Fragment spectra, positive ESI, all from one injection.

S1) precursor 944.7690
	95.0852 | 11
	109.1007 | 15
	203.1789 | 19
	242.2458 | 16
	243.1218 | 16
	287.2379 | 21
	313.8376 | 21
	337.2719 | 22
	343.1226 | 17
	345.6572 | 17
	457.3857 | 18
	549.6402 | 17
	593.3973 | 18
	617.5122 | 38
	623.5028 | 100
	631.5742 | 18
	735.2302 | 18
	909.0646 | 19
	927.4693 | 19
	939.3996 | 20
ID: Ion C61H102NO6+, likely [M+NH4]+ of C61H98O6; structure open. Likely class: Glycerolipids. Retention 11.3 min. CE 35.
Fragment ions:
  m/z 95.0852 C7H11+
  m/z 109.1007 C8H13+
  m/z 203.1789 C15H23+
  m/z 243.1218 C12H19O5+
  m/z 337.2719 C21H37O3+
  m/z 457.3857 C27H53O5+
  m/z 617.5122 C39H69O5+
  m/z 623.5028 C41H67O4+

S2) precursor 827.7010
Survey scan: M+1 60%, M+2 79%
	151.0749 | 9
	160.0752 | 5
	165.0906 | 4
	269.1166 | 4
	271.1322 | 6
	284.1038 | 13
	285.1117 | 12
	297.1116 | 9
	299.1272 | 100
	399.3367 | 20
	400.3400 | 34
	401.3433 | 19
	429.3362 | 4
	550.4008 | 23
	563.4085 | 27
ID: Not annotated. Retention 11.3 min. CE 35.

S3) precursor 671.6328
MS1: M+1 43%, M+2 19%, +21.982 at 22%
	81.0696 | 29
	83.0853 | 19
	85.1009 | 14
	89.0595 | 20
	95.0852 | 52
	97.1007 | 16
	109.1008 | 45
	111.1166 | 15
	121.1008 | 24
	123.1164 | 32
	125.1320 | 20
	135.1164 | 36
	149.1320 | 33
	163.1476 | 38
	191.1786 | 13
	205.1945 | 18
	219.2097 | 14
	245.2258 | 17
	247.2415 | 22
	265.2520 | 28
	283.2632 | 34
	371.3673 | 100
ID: Tentative composition C45H83O3+. Retention 11.4 min. CE 35.
Fragment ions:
  m/z 81.0696 C6H9+
  m/z 83.0853 C6H11+
  m/z 85.1009 C6H13+
  m/z 95.0852 C7H11+
  m/z 97.1007 C7H13+
  m/z 109.1008 C8H13+
  m/z 111.1166 C8H15+
  m/z 121.1008 C9H13+
  m/z 123.1164 C9H15+
  m/z 125.1320 C9H17+
  m/z 135.1164 C10H15+
  m/z 149.1320 C11H17+
  m/z 163.1476 C12H19+
  m/z 191.1786 C14H23+
  m/z 205.1945 C15H25+
  m/z 219.2097 C16H27+
  m/z 245.2258 C18H29+
  m/z 247.2415 C18H31+
  m/z 265.2520 C18H33O+
  m/z 283.2632 C18H35O2+
  m/z 371.3673 C27H47+
Ranked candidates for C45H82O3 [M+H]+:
  CCCCCCC(O)CCCCCCCCCCC(=O)OC1CCC2(C)C(CCC3C2CCC2(C)C(C(C)CCCC(C)C)CCC32)C1: 19%
  CCCCCCC(O)CCCCCCCCCCC(=O)OCC(C)CCCC(C)C1CCC2C3CCC4CCCCC4(C)C3CCC12C (in silico): 4%
  none of these: 77%

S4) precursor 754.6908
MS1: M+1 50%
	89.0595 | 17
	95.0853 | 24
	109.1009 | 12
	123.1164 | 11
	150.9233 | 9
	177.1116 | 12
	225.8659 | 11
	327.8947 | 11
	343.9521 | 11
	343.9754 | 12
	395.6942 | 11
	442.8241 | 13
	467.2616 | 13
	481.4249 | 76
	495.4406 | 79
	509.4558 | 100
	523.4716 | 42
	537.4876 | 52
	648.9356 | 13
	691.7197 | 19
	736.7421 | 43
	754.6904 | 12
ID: [M+NH4]+ of TG 43:0, C46H88O6 (rule-based lipid annotation). Sum composition; the individual chains are not resolved. Retention 11.6 min. CE 35.
Fragment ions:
  m/z 95.0853 C7H11+
  m/z 109.1009 C8H13+
  m/z 123.1164 C9H15+
  m/z 481.4249 C30H57O4+
  m/z 495.4406 C31H59O4+
  m/z 509.4558 C32H61O4+
  m/z 523.4716 C33H63O4+
  m/z 537.4876 C34H65O4+
  m/z 754.6904 C46H92NO6+ precursor

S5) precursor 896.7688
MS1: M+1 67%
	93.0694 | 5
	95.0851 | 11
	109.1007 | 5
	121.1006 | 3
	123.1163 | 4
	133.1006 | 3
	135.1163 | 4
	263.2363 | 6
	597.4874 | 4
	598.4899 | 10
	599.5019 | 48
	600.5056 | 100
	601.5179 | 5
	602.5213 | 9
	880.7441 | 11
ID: [M+NH4]+ of TG 54:6, C57H98O6 (rule-based lipid annotation). Retention 11.6 min. CE 35.
Fragment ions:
  m/z 93.0694 C7H9+
  m/z 95.0851 C7H11+
  m/z 109.1007 C8H13+
  m/z 263.2363 C18H31O+
  m/z 597.4874 C39H65O4+
  m/z 599.5019 C39H67O4+
  m/z 601.5179 C39H69O4+

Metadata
Source: Homo sapiens
MS platform: Obitrap ID-X Tribrid
Sample: material: tibial bone; clinical group: deceased body donor; method: reversed-phase C18, positive ESI, lipidomics; decomposition stage: Skeletonised; time: 219 days post-mortem
Study: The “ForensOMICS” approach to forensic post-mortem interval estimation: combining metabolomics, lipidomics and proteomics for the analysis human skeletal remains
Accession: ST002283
